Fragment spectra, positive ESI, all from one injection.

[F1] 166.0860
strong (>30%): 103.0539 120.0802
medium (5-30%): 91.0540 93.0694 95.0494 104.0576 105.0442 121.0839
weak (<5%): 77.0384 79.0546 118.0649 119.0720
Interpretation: Neutral formula C9H11NO2 ([M+H]+); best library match Phenylalanine, SMILES NC(Cc1ccccc1)C(=O)O. RT = 29 s

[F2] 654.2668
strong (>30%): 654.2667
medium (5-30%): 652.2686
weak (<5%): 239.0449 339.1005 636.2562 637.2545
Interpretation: No confident match or formula. RT = 186 s

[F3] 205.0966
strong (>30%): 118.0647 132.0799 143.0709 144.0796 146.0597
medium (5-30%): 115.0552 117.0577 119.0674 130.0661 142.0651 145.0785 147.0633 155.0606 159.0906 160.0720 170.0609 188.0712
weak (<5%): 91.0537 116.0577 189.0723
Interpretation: Neutral formula C11H12N2O2 ([M+H]+); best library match Tryptophan, SMILES c1cccc2c(CC(N)C(=O)O)c[nH]c12. No standard was run, so an isomer is possible. RT = 51 s

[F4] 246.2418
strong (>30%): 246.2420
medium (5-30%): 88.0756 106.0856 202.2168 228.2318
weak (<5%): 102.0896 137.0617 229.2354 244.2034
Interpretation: Ion formula C14H32NO2+; adduct and structure open. Estimated probability 1.00. RT = 303 s

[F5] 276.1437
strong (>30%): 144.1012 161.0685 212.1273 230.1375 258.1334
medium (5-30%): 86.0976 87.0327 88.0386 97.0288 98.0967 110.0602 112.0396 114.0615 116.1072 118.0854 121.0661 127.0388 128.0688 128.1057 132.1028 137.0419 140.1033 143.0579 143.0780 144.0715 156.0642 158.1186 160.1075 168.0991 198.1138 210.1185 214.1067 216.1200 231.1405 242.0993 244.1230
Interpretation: Ion formula C12H22NO6+; adduct and structure open. Estimated probability 1.00. RT = 23 s

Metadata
Source given for the study: food metagenome
MS platform: maXis
Method: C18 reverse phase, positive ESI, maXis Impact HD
Extract: ethanol-water (19:1)
Study: GFOP - Food - Plate1-26;28
Tags: Food, Global FoodOmics, GFOP, Beverage
MassIVE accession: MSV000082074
